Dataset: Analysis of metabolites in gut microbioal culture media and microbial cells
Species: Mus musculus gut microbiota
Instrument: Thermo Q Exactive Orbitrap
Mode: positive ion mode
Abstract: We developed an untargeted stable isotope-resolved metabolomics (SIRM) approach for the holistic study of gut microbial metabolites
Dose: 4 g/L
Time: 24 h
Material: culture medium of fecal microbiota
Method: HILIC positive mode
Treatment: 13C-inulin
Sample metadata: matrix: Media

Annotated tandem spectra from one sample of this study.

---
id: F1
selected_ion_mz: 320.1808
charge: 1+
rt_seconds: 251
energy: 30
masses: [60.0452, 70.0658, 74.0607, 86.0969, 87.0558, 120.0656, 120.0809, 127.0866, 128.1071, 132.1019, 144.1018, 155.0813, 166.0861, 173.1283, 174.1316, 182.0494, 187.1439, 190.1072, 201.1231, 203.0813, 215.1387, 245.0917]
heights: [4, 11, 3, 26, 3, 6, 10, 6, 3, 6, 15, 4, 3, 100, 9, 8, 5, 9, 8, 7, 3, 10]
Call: C13H26N3O6+; most likely C13H25N3O6 as [M+H]+. No structure assigned. Confidence 0.94.
Fragment ions: 60.0452 C2H6NO+ | 70.0658 C4H8N+ | 86.0969 C5H12N+ | 120.0656 C4H10NO3+ | 120.0809 C8H10N+ | 127.0866 C6H11N2O+ | 132.1019 C6H14NO2+ | 144.1018 C7H14NO2+ | 173.1283 C8H17N2O2+ | 187.1439 C9H19N2O2+ | 190.1072 C8H16NO4+ | 201.1231 C9H17N2O3+ | 203.0813 C11H11N2O2+
Possible structures for C13H25N3O6 [M+H]+ (probability): Ser-Leu-Thr, CC(C)CC(NC(=O)C(N)CO)C(=O)NC(C(=O)O)C(C)O: 30% | Ser-Ile-Thr, CCC(C)C(NC(=O)C(N)CO)C(=O)NC(C(=O)O)C(C)O: 12% | something else: 58%

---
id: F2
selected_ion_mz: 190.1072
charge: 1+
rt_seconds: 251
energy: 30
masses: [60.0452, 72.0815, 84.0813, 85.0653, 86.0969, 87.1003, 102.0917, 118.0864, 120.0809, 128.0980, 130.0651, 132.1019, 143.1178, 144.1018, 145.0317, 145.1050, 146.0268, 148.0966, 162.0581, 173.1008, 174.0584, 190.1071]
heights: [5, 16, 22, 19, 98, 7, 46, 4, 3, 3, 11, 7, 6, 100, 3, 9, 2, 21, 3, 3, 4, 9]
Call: Ion formula C8H16NO4+; adduct and structure open. Confidence 1.00.
Fragment ions: 60.0452 C2H6NO+ | 72.0815 C4H10N+ | 84.0813 C5H10N+ | 85.0653 C5H9O+ | 86.0969 C5H12N+ | 102.0917 C5H12NO+ (C3H4O3 lost) | 132.1019 C6H14NO2+ (C2H2O2 lost) | 144.1018 C7H14NO2+ (CH2O2 lost) | 148.0966 C6H14NO3+ (C2H2O lost) | 190.1071 C8H16NO4+ precursor

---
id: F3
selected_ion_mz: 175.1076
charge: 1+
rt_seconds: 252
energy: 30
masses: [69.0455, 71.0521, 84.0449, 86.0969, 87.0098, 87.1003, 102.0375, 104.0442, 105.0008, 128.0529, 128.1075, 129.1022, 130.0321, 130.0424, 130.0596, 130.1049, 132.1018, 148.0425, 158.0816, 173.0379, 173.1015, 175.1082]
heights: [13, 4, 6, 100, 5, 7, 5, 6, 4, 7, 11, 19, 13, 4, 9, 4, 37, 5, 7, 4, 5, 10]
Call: C7H15N2O3+; most likely C7H14N2O3 as [M+H]+. No structure assigned. Class: Carboxylic acids and derivatives. Confidence 0.96.
Fragment ions: 69.0455 C3H5N2+ | 84.0449 C4H6NO+ (C3H9NO2 lost) | 86.0969 C5H12N+ (C2H3NO3 lost) | 129.1022 C6H13N2O+ (CH2O2 lost) | 132.1018 C6H14NO2+ (HNCO lost) | 158.0816 C7H12NO3+ (NH3 lost) | 175.1082 C7H15N2O3+ precursor

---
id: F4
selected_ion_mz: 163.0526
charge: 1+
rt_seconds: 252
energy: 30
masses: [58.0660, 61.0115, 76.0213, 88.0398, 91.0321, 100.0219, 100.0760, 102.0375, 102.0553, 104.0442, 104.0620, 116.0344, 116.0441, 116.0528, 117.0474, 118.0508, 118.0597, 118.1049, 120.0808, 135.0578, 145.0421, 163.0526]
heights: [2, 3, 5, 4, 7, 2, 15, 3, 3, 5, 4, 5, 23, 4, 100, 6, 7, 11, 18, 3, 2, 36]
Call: Ion formula C5H11N2O2S+; adduct and structure open. Another ion of the same compound would help confirm this. Confidence 0.91.
Fragment ions: 76.0213 C2H6NS+ (C3H5NO2 lost) | 88.0398 C3H6NO2+ (C2H5NS lost) | 91.0321 C2H7N2S+ (C3H4O2 lost) | 100.0760 C5H10NO+ (HNOS lost) | 117.0474 C4H9N2S+ (CH2O2 lost) | 163.0526 C5H11N2O2S+ precursor

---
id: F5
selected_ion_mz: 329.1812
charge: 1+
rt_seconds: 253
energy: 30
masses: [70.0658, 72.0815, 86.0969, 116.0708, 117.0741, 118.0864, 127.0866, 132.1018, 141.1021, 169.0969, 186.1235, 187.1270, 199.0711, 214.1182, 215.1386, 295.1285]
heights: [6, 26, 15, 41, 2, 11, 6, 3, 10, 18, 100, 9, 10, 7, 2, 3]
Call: C14H25N4O5+; most likely C14H24N4O5 as [M+H]+. No structure assigned. Confidence 0.96.
Fragment ions: 70.0658 C4H8N+ | 72.0815 C4H10N+ | 86.0969 C5H12N+ | 116.0708 C5H10NO2+ | 118.0864 C5H12NO2+ | 127.0866 C6H11N2O+ | 141.1021 C7H13N2O+ | 169.0969 C8H13N2O2+ | 186.1235 C8H16N3O2+ | 199.0711 C8H11N2O4+ | 214.1182 C9H16N3O3+
Possible structures for C14H24N4O5 [M+H]+ (probability): Asn-Val-Pro, CC(C)C(NC(=O)C(N)CC(N)=O)C(=O)N1CCCC1C(=O)O: 55% | something else: 45%

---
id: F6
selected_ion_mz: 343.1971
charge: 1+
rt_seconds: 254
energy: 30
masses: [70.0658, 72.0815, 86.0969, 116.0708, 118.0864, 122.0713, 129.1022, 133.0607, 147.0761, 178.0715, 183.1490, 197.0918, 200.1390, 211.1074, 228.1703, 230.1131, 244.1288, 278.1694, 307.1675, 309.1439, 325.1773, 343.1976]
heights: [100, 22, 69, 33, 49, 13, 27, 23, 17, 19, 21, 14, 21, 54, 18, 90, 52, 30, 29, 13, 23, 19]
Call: C15H27N4O5+; most likely C15H26N4O5 as [M+H]+. No structure assigned. Confidence 0.98.
Fragment ions: 70.0658 C4H8N+ | 72.0815 C4H10N+ | 86.0969 C5H12N+ | 116.0708 C5H10NO2+ | 118.0864 C5H12NO2+ | 122.0713 C6H8N3+ | 129.1022 C6H13N2O+ | 133.0607 C4H9N2O3+ | 147.0761 C5H11N2O3+ | 178.0715 C6H12NO5+ | 183.1490 C10H19N2O+ | 197.0918 C9H13N2O3+ | 200.1390 C9H18N3O2+ | 211.1074 C10H15N2O3+ | 228.1703 C11H22N3O2+ | 230.1131 C9H16N3O4+ | 244.1288 C10H18N3O4+ (C5H9NO lost) | 343.1976 C15H27N4O5+ precursor

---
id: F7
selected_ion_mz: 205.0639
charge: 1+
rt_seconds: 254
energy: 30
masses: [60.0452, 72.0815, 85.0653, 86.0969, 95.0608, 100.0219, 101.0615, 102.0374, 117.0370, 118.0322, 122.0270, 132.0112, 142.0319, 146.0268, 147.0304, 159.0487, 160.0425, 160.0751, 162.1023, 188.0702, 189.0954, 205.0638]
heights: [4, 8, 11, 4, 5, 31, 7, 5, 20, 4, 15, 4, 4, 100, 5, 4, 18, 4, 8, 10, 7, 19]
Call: C7H13N2O3S+; most likely C7H12N2O3S as [M+H]+. No structure assigned. Confidence 0.83.
Fragment ions: 60.0452 C2H6NO+ | 72.0815 C4H10N+ | 85.0653 C5H9O+ | 95.0608 C5H7N2+ | 100.0219 C4H6NS+ | 102.0374 C4H8NS+ | 117.0370 C5H9OS+ (C2H4N2O2 lost) | 118.0322 C4H8NOS+ (C3H5NO2 lost) | 122.0270 C3H8NO2S+ (C4H5NO lost) | 146.0268 C5H8NO2S+ (C2H5NO lost) | 160.0425 C6H10NO2S+ (CH3NO lost) | 205.0638 C7H13N2O3S+ precursor
Possible structures for C7H12N2O3S [M+H]+ (probability): 2-(2-amino-2-oxoethyl)-1,3-thiazinane-4-carboxylic acid, NC(=O)CC1NC(C(=O)O)CCS1: 10% | something else: 90%

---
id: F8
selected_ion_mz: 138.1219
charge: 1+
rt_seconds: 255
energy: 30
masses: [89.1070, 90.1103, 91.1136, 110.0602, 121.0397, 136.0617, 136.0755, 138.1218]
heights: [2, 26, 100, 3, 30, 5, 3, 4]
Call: Unknown.

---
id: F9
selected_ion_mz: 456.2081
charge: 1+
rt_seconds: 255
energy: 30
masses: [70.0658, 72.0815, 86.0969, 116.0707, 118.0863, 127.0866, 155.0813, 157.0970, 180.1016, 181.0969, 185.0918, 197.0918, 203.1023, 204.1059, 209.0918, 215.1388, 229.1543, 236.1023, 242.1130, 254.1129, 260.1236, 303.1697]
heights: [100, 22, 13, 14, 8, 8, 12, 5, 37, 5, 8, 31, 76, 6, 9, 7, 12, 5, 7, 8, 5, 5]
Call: C19H30N5O8+; most likely C19H29N5O8 as [M+H]+. No structure assigned. Confidence 0.95.
Fragment ions: 70.0658 C4H8N+ | 72.0815 C4H10N+ | 86.0969 C5H12N+ | 116.0707 C5H10NO2+ | 118.0863 C5H12NO2+ | 127.0866 C6H11N2O+ | 155.0813 C7H11N2O2+ | 157.0970 C7H13N2O2+ | 180.1016 C10H14NO2+ | 181.0969 C9H13N2O2+ | 185.0918 C8H13N2O3+ | 197.0918 C9H13N2O3+ | 203.1023 C8H15N2O4+ | 209.0918 C10H13N2O3+ | 215.1388 C10H19N2O3+ | 229.1543 C11H21N2O3+ | 236.1023 C11H14N3O3+ | 242.1130 C10H16N3O4+ | 254.1129 C11H16N3O4+ | 260.1236 C10H18N3O5+
Possible structures for C19H29N5O8 [M+H]+ (probability): CC(=O)NCC(=O)N1CCCC1C(=O)NCC(=O)N1CCCC1C(=O)NC(CO)C(=O)O (in silico): 13% | something else: 87%

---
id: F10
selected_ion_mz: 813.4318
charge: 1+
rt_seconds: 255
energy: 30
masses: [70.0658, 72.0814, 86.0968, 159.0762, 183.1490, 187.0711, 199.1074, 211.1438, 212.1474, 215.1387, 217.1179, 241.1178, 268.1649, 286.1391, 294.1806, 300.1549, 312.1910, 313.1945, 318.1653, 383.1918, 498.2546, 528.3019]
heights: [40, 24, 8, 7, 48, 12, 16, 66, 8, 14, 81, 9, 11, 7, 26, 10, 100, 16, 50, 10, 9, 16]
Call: C36H61N8O13+; most likely C36H60N8O13 as [M+H]+. No structure assigned. Confidence 0.93.
Fragment ions: 70.0658 C4H8N+ | 72.0814 C4H10N+ | 86.0968 C5H12N+ | 159.0762 C6H11N2O3+ | 183.1490 C10H19N2O+ | 187.0711 C7H11N2O4+ | 199.1074 C9H15N2O3+ | 211.1438 C11H19N2O2+ | 215.1387 C10H19N2O3+ | 217.1179 C9H17N2O4+ | 241.1178 C11H17N2O4+ | 300.1549 C13H22N3O5+

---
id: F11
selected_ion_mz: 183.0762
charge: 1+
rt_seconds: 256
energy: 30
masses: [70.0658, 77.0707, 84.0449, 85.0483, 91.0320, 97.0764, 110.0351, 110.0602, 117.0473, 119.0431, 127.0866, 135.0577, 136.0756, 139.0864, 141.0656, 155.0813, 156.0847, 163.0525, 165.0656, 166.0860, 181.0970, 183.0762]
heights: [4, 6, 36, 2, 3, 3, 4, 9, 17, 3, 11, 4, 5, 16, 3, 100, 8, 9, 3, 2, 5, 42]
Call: Ion formula C8H11N2O3+; adduct and structure open. Confidence 0.99.
Fragment ions: 70.0658 C4H8N+ | 84.0449 C4H6NO+ (C4H5NO2 lost) | 110.0602 C6H8NO+ (C2H3NO2 lost) | 127.0866 C6H11N2O+ (C2O2 lost) | 139.0864 C7H11N2O+ (CO2 lost) | 155.0813 C7H11N2O2+ (CO lost) | 183.0762 C8H11N2O3+ precursor

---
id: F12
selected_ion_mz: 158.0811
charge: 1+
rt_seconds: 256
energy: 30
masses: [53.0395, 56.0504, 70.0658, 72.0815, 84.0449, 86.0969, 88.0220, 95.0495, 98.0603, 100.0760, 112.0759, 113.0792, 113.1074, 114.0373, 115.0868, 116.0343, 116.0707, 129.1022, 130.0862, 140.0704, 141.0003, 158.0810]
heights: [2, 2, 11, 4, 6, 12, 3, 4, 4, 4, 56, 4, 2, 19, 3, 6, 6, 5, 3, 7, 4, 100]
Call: C7H12NO3+; most likely C7H11NO3 as [M+H]+. No structure assigned. Confidence 0.94.
Fragment ions: 53.0395 C4H5+ | 56.0504 C3H6N+ | 70.0658 C4H8N+ (C3H4O3 lost) | 72.0815 C4H10N+ (C3H2O3 lost) | 84.0449 C4H6NO+ (C3H6O2 lost) | 86.0969 C5H12N+ (C2O3 lost) | 95.0495 C6H7O+ (CH5NO2 lost) | 98.0603 C5H8NO+ (C2H4O2 lost) | 100.0760 C5H10NO+ (C2H2O2 lost) | 112.0759 C6H10NO+ (CH2O2 lost) | 116.0343 C4H6NO3+ (C3H6 lost) | 116.0707 C5H10NO2+ (C2H2O lost) | 130.0862 C6H12NO2+ (CO lost) | 140.0704 C7H10NO2+ (H2O lost) | 158.0810 C7H12NO3+ precursor
